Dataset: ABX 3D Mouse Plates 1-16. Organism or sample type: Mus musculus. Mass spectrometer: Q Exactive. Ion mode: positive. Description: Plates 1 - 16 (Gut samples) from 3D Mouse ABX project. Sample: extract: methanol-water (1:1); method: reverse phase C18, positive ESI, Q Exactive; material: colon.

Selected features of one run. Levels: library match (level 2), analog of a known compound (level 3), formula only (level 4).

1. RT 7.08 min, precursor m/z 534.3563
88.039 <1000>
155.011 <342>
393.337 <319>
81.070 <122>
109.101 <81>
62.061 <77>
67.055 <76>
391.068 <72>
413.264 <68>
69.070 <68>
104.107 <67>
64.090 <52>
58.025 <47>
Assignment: LPE 22:2, C27H52NO7P, [M+H]+; lysophosphatidylethanolamine by its class-specific fragments.
Peaks: 393.337 C25H45O3+; 155.011 C3H8O5P+; 109.101 C8H13+; 88.039 C3H6NO2+; 81.070 C6H9+; 69.070 C5H9+; 67.055 C5H7+; 62.061 C2H8NO+

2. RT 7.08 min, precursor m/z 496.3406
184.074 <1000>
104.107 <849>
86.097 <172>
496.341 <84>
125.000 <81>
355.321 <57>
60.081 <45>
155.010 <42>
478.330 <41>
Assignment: The ion is C24H51NO7P+. Likely class: Glycerophospholipids.
Peaks: 496.341 precursor; 478.330 C24H49NO6P+ (loss of H2O); 355.321 C22H43O3+; 184.074 C5H15NO4P+; 155.010 C3H8O5P+; 125.000 C2H6O4P+; 104.107 C5H14NO+; 86.097 C5H12N+; 60.081 C3H10N+

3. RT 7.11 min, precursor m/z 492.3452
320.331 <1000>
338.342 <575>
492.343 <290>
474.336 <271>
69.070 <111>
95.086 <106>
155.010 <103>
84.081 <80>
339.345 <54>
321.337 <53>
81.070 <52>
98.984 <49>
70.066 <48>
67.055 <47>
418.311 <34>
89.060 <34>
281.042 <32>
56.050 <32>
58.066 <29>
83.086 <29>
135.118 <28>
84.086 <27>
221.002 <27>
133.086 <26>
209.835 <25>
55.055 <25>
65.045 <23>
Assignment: Lipid LPE O-20:2 (C25H50NO6P, [M+H]+); chains and positions are not fixed.
Peaks: 492.343 precursor; 474.336 C25H49NO5P+ (loss of H2O); 338.342 C22H44NO+; 320.331 C22H42N+; 155.010 C3H8O5P+; 98.984 H4O4P+; 95.086 C7H11+; 84.081 C5H10N+; 81.070 C6H9+; 70.066 C4H8N+; 69.070 C5H9+; 67.055 C5H7+

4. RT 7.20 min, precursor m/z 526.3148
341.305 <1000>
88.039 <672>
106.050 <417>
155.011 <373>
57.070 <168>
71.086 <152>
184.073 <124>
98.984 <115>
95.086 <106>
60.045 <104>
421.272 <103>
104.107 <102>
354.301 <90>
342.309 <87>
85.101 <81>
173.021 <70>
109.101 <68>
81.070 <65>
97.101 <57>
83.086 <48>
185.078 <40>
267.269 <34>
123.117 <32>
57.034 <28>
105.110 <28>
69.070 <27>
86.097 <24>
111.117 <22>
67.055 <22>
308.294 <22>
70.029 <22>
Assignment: Tentative: LPS 18:0 (C24H48NO9P, [M+H]+). Class: lysophosphatidylserine.
Peaks: 421.272 C21H42O6P+; 354.301 C21H40NO3+; 341.305 C21H41O3+; 267.269 C18H35O+; 184.073 C5H15NO4P+; 173.021 C3H10O6P+; 155.011 C3H8O5P+; 123.117 C9H15+; 109.101 C8H13+; 106.050 C3H8NO3+; 104.107 C5H14NO+; 98.984 H4O4P+; 97.101 C7H13+; 95.086 C7H11+

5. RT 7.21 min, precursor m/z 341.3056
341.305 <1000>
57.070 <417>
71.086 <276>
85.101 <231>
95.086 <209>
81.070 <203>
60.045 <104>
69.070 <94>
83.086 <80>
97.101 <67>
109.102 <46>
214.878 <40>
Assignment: The ion is C21H41O3+. Likely class: Glycerolipids.
Peaks: 341.305 precursor; 109.102 C8H13+; 97.101 C7H13+; 95.086 C7H11+; 85.101 C6H13+; 83.086 C6H11+; 81.070 C6H9+; 71.086 C5H11+; 69.070 C5H9+; 57.070 C4H9+

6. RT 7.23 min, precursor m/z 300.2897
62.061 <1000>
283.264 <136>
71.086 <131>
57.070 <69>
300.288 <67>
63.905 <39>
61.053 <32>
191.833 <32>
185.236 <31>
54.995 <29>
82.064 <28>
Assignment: NAE 16:0, C18H37NO2, [M+H]+; N-acylethanolamine by its class-specific fragments. Branching and the place of the chain on the backbone are not determined.
Peaks: 300.288 precursor; 283.264 C18H35O2+ (loss of NH3); 71.086 C5H11+; 62.061 C2H8NO+; 57.070 C4H9+

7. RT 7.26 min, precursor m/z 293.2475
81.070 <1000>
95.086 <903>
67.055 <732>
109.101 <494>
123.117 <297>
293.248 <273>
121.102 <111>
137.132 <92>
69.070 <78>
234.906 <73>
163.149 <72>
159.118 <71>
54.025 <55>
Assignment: The ion is C19H33O2+. Likely class: Fatty Acyls.
Peaks: 293.248 precursor; 163.149 C12H19+; 159.118 C12H15+; 137.132 C10H17+; 123.117 C9H15+; 121.102 C9H13+; 109.101 C8H13+; 95.086 C7H11+; 81.070 C6H9+; 69.070 C5H9+; 67.055 C5H7+

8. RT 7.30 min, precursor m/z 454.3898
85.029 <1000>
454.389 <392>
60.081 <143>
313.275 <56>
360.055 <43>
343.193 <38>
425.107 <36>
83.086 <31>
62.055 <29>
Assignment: The ion is C27H52NO4+. Likely class: Fatty Acyls.
Peaks: 454.389 precursor; 313.275 C19H37O3+; 85.029 C4H5O2+; 60.081 C3H10N+

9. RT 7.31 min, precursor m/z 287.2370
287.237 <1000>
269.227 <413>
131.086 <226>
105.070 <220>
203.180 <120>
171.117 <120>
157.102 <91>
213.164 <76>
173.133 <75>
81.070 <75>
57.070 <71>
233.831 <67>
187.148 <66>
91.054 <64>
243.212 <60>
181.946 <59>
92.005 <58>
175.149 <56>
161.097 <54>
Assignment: The ion is C20H31O+. Likely class: Fatty Acyls.
Peaks: 287.237 precursor; 269.227 C20H29+ (loss of H2O); 243.212 C18H27+ (loss of C2H4O); 213.164 C16H21+ (loss of C4H10O); 203.180 C15H23+ (loss of C5H8O); 187.148 C14H19+; 175.149 C13H19+; 173.133 C13H17+; 171.117 C13H15+; 161.097 C11H13O+; 157.102 C12H13+; 131.086 C10H11+; 105.070 C8H9+; 91.054 C7H7+; 81.070 C6H9+; 57.070 C4H9+

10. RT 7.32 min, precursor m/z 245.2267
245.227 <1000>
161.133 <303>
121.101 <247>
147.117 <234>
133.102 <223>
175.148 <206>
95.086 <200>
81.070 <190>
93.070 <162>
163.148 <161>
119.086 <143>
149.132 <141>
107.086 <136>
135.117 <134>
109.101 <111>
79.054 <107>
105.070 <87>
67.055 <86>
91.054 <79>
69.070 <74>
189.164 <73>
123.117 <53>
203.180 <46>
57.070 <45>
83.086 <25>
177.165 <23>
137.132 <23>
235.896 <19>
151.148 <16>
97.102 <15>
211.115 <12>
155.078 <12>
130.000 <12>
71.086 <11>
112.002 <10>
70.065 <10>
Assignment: The ion is C18H29+.
Peaks: 245.227 precursor; 203.180 C15H23+ (loss of C3H6); 189.164 C14H21+ (loss of C4H8); 177.165 C13H21+ (loss of C5H8); 175.148 C13H19+ (loss of C5H10); 163.148 C12H19+ (loss of C6H10); 161.133 C12H17+ (loss of C6H12); 151.148 C11H19+ (loss of C7H10); 149.132 C11H17+ (loss of C7H12); 147.117 C11H15+ (loss of C7H14); 137.132 C10H17+; 135.117 C10H15+; 133.102 C10H13+; 123.117 C9H15+; 121.101 C9H13+; 119.086 C9H11+; 109.101 C8H13+; 107.086 C8H11+; 105.070 C8H9+; 97.102 C7H13+; 95.086 C7H11+; 93.070 C7H9+; 91.054 C7H7+; 83.086 C6H11+; 81.070 C6H9+; 79.054 C6H7+; 69.070 C5H9+; 67.055 C5H7+; 57.070 C4H9+

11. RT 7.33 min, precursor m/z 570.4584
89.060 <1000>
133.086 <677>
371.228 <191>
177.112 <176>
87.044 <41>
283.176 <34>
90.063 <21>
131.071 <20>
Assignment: C29H64NO9+; most likely C29H60O9 as [M+NH4]+. No structure assigned. Likely class: Organooxygen compounds.
Structure candidates for C29H60O9 [M+NH4]+, most likely first: CCCCCCCCCCCC(C)OCCOCCOCCOCCOCCOCCOCCOCCO (0.26); CCCCCCCCCCCCCOCCOCCOCCOCCOCCOCCOCCOCCO (0.14); CCCCCCCCCCC(CC)OCCOCCOCCOCCOCCOCCOCCOCCO (in silico) (0.04); CCCCCCC(CCCCCC)OCCOCCOCCOCCOCCOCCOCCOCCO (in silico) (0.03); something else (0.53)
Peaks: 371.228 C16H35O9+; 177.112 C8H17O4+; 133.086 C6H13O3+; 89.060 C4H9O2+; 87.044 C4H7O2+

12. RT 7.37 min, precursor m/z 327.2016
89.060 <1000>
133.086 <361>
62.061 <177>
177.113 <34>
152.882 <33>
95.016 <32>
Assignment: heptaethylene glycol, OCCOCCOCCOCCOCCOCCOCCO; C14H30O8, [M+H]+. No standard was run. Likely class: Organooxygen compounds.
Structure candidates for C14H30O8 [M+H]+, most likely first: heptaethylene glycol, OCCOCCOCCOCCOCCOCCOCCO (0.98); something else (0.02)
Peaks: 133.086 C6H13O3+ (*CCOCCOCCO); 89.060 C4H9O2+ (*CCOCCO)

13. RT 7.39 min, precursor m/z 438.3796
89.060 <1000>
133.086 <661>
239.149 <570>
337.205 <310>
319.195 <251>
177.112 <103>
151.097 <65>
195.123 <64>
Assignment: C23H52NO6+; most likely C23H48O6 as [M+NH4]+. No structure assigned. Likely class: Organooxygen compounds.
Structure candidates for C23H48O6 [M+NH4]+, most likely first: 2-[2-[2-[2-(2-tridecoxyethoxy)ethoxy]ethoxy]ethoxy]ethanol, CCCCCCCCCCCCCOCCOCCOCCOCCOCCO (0.14); CCCCCCCCCCCC(C)OCCOCCOCCOCCOCCO (in silico) (0.09); CCCCCCCC(CCCCC)OCCOCCOCCOCCOCCO (0.03); something else (0.74)
Peaks: 239.149 C10H23O6+; 195.123 C8H19O5+; 151.097 C6H15O4+

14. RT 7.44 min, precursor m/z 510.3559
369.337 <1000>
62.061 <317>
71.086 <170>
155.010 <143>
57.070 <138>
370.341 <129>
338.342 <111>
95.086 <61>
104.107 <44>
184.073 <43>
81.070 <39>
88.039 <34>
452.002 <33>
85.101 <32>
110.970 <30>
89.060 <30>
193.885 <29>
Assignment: [M+H]+ of LPE 20:0, C25H52NO7P (rule-based lipid annotation).
Peaks: 369.337 C23H45O3+; 338.342 C22H44NO+; 155.010 C3H8O5P+; 95.086 C7H11+; 71.086 C5H11+; 62.061 C2H8NO+; 57.070 C4H9+

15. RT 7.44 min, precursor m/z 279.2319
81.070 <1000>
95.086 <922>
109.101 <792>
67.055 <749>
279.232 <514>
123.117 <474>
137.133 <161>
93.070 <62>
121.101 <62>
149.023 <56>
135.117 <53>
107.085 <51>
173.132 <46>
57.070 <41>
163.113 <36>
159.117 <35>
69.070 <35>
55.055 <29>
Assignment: The ion is C18H31O2+. Likely class: Fatty Acyls.
Peaks: 279.232 precursor; 137.133 C10H17+; 135.117 C10H15+; 123.117 C9H15+; 121.101 C9H13+; 109.101 C8H13+; 107.085 C8H11+; 95.086 C7H11+; 93.070 C7H9+; 81.070 C6H9+; 67.055 C5H7+; 57.070 C4H9+

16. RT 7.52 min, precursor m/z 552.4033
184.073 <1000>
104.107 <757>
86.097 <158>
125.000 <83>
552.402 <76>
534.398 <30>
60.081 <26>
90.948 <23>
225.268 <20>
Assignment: LPC 20:0, C28H58NO7P, [M+H]+; lysophosphatidylcholine by its class-specific fragments.
Peaks: 552.402 precursor; 184.073 C5H15NO4P+; 125.000 C2H6O4P+; 104.107 C5H14NO+; 86.097 C5H12N+

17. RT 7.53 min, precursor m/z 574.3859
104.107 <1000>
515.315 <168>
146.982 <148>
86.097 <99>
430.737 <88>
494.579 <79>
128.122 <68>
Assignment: C28H58NNaO7P+; most likely C28H58NO7P as [M+Na]+. No structure assigned. Likely class: Glycerophospholipids.
Peaks: 146.982 C2H5NaO4P+; 104.107 C5H14NO+; 86.097 C5H12N+

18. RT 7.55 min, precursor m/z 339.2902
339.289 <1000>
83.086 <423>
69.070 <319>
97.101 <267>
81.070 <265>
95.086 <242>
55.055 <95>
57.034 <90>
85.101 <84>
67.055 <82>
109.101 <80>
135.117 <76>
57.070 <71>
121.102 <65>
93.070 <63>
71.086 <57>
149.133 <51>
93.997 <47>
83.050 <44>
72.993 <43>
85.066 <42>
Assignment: [M+H-H2O]+ of MG 18:1, C21H40O4; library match, given at the level the spectrum supports. The chain is known only by its carbons and double bonds. (monoacylglycerol).
Peaks: 339.289 precursor; 149.133 C11H17+; 135.117 C10H15+; 121.102 C9H13+; 109.101 C8H13+; 97.101 C7H13+; 95.086 C7H11+; 93.070 C7H9+; 85.101 C6H13+; 85.066 C5H9O+; 83.086 C6H11+; 83.050 C5H7O+; 81.070 C6H9+; 71.086 C5H11+; 69.070 C5H9+; 67.055 C5H7+; 57.070 C4H9+; 57.034 C3H5O+; 55.055 C4H7+
